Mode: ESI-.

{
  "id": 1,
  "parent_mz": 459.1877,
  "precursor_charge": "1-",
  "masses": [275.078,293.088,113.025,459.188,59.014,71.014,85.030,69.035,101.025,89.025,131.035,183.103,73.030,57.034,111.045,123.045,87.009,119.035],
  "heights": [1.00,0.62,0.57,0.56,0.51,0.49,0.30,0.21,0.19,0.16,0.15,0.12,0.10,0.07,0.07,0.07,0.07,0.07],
  "label": ["C11H15O8-","C11H17O9-","C5H5O3-","C21H31O11- precursor","C2H3O2-","C3H3O2-","C4H5O2-","C4H5O-","C4H5O3-","C3H5O3-","C5H7O4-","C10H15O3-","C3H5O2-","C3H5O-","C6H7O2-","C7H7O2-","C3H3O3-","C4H7O4-"]
}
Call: Likely formula C21H32O11 ([M-H]-, ion C21H31O11-). CE 27.5.

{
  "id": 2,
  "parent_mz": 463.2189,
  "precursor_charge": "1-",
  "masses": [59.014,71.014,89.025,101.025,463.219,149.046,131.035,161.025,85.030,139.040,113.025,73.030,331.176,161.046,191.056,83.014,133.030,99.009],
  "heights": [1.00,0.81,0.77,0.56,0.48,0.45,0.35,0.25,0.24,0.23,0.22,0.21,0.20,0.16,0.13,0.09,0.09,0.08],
  "label": ["C2H3O2-","C3H3O2-","C3H5O3-","C4H5O3-","C21H35O11- precursor","C5H9O5-","C5H7O4-","C9H5O3-","C4H5O2-","C7H7O3-","C5H5O3-","C3H5O2-","C16H27O7-","C6H9O5-","C7H11O6-","C4H3O2-","C8H5O2-","C4H3O3-"]
}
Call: Likely formula C21H36O11 ([M-H]-, ion C21H35O11-). CE 27.5.

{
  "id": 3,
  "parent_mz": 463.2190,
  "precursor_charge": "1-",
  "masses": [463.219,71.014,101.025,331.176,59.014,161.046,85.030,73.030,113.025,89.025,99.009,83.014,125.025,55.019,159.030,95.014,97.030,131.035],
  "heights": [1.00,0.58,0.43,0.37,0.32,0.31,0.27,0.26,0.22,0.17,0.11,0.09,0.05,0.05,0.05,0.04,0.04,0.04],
  "label": ["C21H35O11- precursor","C3H3O2-","C4H5O3-","C16H27O7-","C2H3O2-","C6H9O5-","C4H5O2-","C3H5O2-","C5H5O3-","C3H5O3-","C4H3O3-","C4H3O2-","C6H5O3-","C3H3O-","C6H7O5-","C5H3O2-","C5H5O2-","C5H7O4-"]
}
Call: Likely formula C21H36O11 ([M-H]-, ion C21H35O11-). CE 27.5.

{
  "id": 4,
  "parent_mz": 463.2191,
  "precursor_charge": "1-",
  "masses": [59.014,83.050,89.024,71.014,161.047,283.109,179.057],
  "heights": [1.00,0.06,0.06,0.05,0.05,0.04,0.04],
  "label": ["C2H3O2-","C5H7O-","C3H5O3-","C3H3O2-","","",""]
}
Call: The ion is C21H35O11-. CE 27.5.

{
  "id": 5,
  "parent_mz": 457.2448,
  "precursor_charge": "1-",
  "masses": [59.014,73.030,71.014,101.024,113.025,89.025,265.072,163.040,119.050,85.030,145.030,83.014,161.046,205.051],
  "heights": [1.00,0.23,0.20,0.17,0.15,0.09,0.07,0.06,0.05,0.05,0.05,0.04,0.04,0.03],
  "label": ["C2H3O2-","C3H5O2-","C3H3O2-","C4H5O3-","C5H5O3-","C3H5O3-","","","","C4H5O2-","","","C6H9O5-",""]
}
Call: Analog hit: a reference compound | CC1=CC2C(CC1OC1OC(CO)C(O)C(O)C1O)C(C)CC(=O)C2C(C)C | [M+HCOO]- | delta +14.0157 | +CH2. That gives C22H36O7 ([M+HCOO]-). Suggests one more CH2 (methylated form or homolog). The link is tentative. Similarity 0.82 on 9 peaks. CE 27.5.

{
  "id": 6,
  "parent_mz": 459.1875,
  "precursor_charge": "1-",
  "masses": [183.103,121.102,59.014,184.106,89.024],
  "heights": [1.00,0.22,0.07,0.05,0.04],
  "label": ["C10H15O3-","C9H13-","C2H3O2-","","C3H5O3-"]
}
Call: The ion is C21H31O11-. CE 27.5.

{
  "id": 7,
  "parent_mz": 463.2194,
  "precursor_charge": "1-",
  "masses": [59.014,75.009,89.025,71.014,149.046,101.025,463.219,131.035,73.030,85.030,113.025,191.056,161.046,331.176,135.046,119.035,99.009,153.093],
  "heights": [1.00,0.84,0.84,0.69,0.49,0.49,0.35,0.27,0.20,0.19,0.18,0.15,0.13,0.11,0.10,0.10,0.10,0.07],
  "label": ["C2H3O2-","C2H3O3-","C3H5O3-","C3H3O2-","C5H9O5-","C4H5O3-","C21H35O11- precursor","C5H7O4-","C3H5O2-","C4H5O2-","C5H5O3-","C7H11O6-","C6H9O5-","C16H27O7-","C8H7O2-","C4H7O4-","C4H3O3-","C9H13O2-"]
}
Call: The ion is C21H35O11-. CE 27.5.

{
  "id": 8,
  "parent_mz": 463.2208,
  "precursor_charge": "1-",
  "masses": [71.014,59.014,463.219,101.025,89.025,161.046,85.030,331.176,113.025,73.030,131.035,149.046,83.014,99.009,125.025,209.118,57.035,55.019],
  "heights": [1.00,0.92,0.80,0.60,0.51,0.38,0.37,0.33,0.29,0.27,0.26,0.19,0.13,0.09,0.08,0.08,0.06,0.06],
  "label": ["C3H3O2-","C2H3O2-","C21H35O11- precursor","C4H5O3-","C3H5O3-","C6H9O5-","C4H5O2-","C16H27O7-","C5H5O3-","C3H5O2-","C5H7O4-","C5H9O5-","C4H3O2-","C4H3O3-","C6H5O3-","C12H17O3-","C3H5O-","C3H3O-"]
}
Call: The ion is C21H35O11-. CE 27.5.

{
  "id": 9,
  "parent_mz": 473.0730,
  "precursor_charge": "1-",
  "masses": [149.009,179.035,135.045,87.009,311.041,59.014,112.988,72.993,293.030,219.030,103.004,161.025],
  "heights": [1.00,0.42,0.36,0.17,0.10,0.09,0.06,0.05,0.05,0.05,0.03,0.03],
  "label": ["C4H5O6-","C9H7O4- caffeate","C8H7O2- (*C=Cc1ccc(O)c(O)c1)","C3H3O3-","C13H11O9- (*OC(C(=O)O)C(OC(=O)C=Cc1ccc(O)c(O)c1)C(=O)O)","C2H3O2- acetate or sugar cross-ring ion","C4HO4-","C2HO3-","C13H9O8- (*C(C(=O)O)C(OC(=O)C=Cc1ccc(O)c(O)c1)C(=O)O)","C11H7O5-","C3H3O4-","C9H5O3- (*C(=O)C=Cc1ccc(O)c(O)c1)"]
}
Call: Putatively Chicoric acid (C22H18O12, [M-H]-): O=C(C=Cc1ccc(O)c(O)c1)OC(C(=O)O)C(OC(=O)C=Cc1ccc(O)c(O)c1)C(=O)O. CE 27.5.

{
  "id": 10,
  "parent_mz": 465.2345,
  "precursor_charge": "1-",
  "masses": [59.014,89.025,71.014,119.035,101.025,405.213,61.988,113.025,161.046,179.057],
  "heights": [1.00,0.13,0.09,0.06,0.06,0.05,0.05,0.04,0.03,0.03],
  "label": ["C2H3O2-","C3H5O3-","C3H3O2-","C4H7O4-","C4H5O3-","C19H33O9- loss of C2H4O2","","C5H5O3-","",""]
}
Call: The ion is C21H37O11-. CE 27.5.

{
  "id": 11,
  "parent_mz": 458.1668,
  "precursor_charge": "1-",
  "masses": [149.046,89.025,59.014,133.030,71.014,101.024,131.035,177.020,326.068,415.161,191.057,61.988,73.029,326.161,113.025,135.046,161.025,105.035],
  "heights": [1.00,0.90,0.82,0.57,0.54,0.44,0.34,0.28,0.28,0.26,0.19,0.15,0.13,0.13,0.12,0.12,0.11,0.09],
  "label": ["C5H9O5-","C3H5O3-","C2H3O2-","C8H5O2-","C3H3O2-","C4H5O3-","C5H7O4-","C9H5O4-","C17H12NO6-","C19H27O10- loss of HNCO","C7H11O6-","","C3H5O2-","C16H24NO6-","C5H5O3-","C8H7O2-","C9H5O3-","C7H5O-"]
}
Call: Best ion formula, uncertain: C20H28NO11-. CE 27.5.

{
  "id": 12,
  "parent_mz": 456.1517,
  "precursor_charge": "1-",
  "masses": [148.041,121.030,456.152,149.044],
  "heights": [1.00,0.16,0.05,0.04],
  "label": ["C8H6NO2-","C7H5O2-","C20H26NO11- precursor",""]
}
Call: Likely formula C20H27NO11 ([M-H]-, ion C20H26NO11-). CE 27.5.

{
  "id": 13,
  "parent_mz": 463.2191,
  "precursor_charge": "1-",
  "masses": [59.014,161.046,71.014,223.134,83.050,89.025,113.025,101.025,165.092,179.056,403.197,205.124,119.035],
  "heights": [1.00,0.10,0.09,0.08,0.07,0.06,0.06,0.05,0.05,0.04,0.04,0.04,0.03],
  "label": ["C2H3O2-","C6H9O5-","C3H3O2-","C13H19O3-","C5H7O-","C3H5O3-","C5H5O3-","C4H5O3-","C10H13O2-","C6H11O6-","C19H31O9- loss of C2H4O2","",""]
}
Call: The ion is C21H35O11-. Class: Prenol lipids. CE 27.5.

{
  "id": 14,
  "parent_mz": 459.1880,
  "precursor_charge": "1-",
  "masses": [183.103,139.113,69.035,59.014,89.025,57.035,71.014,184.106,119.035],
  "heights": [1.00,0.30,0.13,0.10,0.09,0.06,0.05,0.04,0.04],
  "label": ["C10H15O3-","C9H15O-","C4H5O-","C2H3O2-","C3H5O3-","C3H5O-","C3H3O2-","",""]
}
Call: The ion is C21H31O11-. CE 27.5.

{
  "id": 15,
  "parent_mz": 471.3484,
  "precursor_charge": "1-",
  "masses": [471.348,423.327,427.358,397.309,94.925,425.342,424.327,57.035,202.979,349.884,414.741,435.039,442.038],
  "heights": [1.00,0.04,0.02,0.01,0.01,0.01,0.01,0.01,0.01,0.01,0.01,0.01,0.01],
  "label": ["C30H47O4- precursor","C29H43O2- loss of CH4O2","C29H47O2- loss of CO2","","","C29H45O2- loss of CH2O2","","C3H5O-","","","","",""]
}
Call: The ion is C30H47O4-. CE 27.5.

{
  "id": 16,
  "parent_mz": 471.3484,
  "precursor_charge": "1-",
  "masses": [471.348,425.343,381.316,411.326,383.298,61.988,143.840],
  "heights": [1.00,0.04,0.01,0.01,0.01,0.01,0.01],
  "label": ["C30H47O4- precursor","C29H45O2- loss of CH2O2","C27H41O- loss of C3H6O3","C28H43O2- loss of C2H4O2","","",""]
}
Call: The ion is C30H47O4-. CE 27.5.

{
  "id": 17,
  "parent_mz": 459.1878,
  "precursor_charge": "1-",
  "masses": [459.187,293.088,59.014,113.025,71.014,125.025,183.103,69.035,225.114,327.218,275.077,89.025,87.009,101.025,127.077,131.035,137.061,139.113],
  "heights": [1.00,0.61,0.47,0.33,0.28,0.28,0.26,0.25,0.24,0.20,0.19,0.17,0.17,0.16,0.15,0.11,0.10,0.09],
  "label": ["C21H31O11- precursor","C11H17O9-","C2H3O2-","C5H5O3-","C3H3O2-","C6H5O3-","C10H15O3-","C4H5O-","C12H17O4-","C18H31O5-","C11H15O8-","C3H5O3-","C3H3O3-","C4H5O3-","C7H11O2-","C5H7O4-","C8H9O2-","C9H15O-"]
}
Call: Likely formula C21H32O11 ([M-H]-, ion C21H31O11-). CE 27.5.

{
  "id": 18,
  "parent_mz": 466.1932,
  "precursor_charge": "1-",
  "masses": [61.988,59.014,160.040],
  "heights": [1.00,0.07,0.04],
  "label": ["","C2H3O2-",""]
}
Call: Level 4: C19H32NO12-. CE 27.5.

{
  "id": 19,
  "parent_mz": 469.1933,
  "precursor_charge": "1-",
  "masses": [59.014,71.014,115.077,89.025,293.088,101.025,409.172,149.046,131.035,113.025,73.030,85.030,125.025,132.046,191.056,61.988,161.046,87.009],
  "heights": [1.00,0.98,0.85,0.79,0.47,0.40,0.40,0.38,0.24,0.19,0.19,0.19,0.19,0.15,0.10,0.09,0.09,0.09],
  "label": ["C2H3O2-","C3H3O2-","C6H11O2-","C3H5O3-","C11H17O9-","C4H5O3-","C17H29O11- loss of C2H4O2","C5H9O5-","C5H7O4-","C5H5O3-","C3H5O2-","C4H5O2-","C6H5O3-","","C7H11O6-","","C6H9O5-","C3H3O3-"]
}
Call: The ion is C19H33O13-. CE 27.5.

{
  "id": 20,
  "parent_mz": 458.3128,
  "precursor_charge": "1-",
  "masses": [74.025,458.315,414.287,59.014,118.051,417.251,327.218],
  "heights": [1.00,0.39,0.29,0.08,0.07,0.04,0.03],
  "label": ["C2H4NO2-","C24H44NO7- precursor","C22H40NO6- loss of C2H4O","C2H3O2-","C4H8NO3-","",""]
}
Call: Likely formula C24H45NO7 ([M-H]-, ion C24H44NO7-). CE 27.5.
Candidates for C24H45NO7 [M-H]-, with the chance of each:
  CCCCCC(O)CCC1C(O)CC(O)C1CCCCCCC(=O)NC(C(=O)O)C(C)O (in silico) 0.12
  other 0.88

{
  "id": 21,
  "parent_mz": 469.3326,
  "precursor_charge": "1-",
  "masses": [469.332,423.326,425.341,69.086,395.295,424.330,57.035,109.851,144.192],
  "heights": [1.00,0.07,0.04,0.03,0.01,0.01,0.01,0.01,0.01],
  "label": ["C30H45O4- precursor","C29H43O2- loss of CH2O2","C29H45O2- loss of CO2","","C27H39O2- loss of C3H6O2","","C3H5O-","",""]
}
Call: The ion is C30H45O4-. Class: Prenol lipids. CE 27.5.

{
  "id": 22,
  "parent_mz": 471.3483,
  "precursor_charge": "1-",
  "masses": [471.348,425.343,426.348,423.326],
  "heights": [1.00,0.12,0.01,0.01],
  "label": ["C30H47O4- precursor","C29H45O2- loss of CH2O2","","C29H43O2- loss of CH4O2"]
}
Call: The ion is C30H47O4-. CE 27.5.

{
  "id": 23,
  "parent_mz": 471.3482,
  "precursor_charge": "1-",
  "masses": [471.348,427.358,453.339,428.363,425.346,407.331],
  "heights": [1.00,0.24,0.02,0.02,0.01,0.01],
  "label": ["C30H47O4- precursor","C29H47O2- loss of CO2","C30H45O3- loss of H2O","","","C29H43O- loss of CH2O2 + H2O"]
}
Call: The ion is C30H47O4-. CE 27.5.

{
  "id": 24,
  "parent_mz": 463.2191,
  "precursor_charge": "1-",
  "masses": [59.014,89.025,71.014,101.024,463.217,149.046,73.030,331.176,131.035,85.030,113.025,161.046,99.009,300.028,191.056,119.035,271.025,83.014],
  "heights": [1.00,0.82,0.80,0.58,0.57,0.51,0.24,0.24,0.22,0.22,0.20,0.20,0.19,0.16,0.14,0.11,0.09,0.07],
  "label": ["C2H3O2-","C3H5O3-","C3H3O2-","C4H5O3-","C21H35O11- precursor","C5H9O5-","C3H5O2-","C16H27O7-","C5H7O4-","C4H5O2-","C5H5O3-","C6H9O5-","C4H3O3-","","C7H11O6-","C4H7O4-","","C4H3O2-"]
}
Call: The ion is C21H35O11-. CE 27.5.

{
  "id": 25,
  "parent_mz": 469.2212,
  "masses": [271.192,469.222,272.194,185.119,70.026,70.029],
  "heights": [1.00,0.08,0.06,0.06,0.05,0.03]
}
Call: No confident match or formula. CE 27.5.

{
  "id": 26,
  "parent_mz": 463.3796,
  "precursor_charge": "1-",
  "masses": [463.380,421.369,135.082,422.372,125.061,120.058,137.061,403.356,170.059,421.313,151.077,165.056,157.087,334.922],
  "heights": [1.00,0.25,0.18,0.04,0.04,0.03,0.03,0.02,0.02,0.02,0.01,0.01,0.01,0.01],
  "label": ["C29H51O4- precursor","C27H49O3- loss of C2H2O","C9H11O-","","C7H9O2-","C8H8O-•","C8H9O2-","","","","C9H11O2-","C9H9O3-","",""]
}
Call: Likely formula C29H52O4 ([M-H]-, ion C29H51O4-). CE 27.5.

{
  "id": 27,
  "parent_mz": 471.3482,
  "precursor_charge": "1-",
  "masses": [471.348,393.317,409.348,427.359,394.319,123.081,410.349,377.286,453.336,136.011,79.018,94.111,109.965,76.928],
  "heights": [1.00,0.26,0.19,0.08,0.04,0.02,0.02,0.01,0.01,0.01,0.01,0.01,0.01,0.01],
  "label": ["C30H47O4- precursor","C28H41O- loss of C2H6O3","C29H45O- loss of CH2O3","C29H47O2- loss of CO2","","C8H11O-","","C27H37O- loss of C3H10O3","C30H45O3- loss of H2O","","","","",""]
}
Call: The ion is C30H47O4-. CE 27.5.

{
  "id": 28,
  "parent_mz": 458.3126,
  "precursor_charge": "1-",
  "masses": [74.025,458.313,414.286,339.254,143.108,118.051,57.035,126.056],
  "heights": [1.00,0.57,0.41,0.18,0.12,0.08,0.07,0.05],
  "label": ["C2H4NO2-","C24H44NO7- precursor","C22H40NO6- loss of C2H4O","C20H35O4-","C8H15O2-","C4H8NO3-","C3H5O-","C6H8NO2-"]
}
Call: Likely formula C24H45NO7 ([M-H]-, ion C24H44NO7-). CE 27.5.
Candidates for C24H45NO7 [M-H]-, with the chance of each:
  CCCCCC(O)CCC1C(O)CC(O)C1CCCCCCC(=O)NC(C(=O)O)C(C)O (in silico) 0.12
  other 0.88

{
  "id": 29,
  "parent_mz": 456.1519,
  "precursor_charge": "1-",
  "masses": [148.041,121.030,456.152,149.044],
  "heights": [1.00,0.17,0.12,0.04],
  "label": ["C8H6NO2-","C7H5O2-","C20H26NO11- precursor",""]
}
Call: Likely formula C20H27NO11 ([M-H]-, ion C20H26NO11-). CE 27.5.

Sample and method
Organism listed for the study: Clematis chinensis
MS platform: Q Exactive
Dataset: Reference metabolome of Clematis chinensis, several tissues, redundant spectra removed
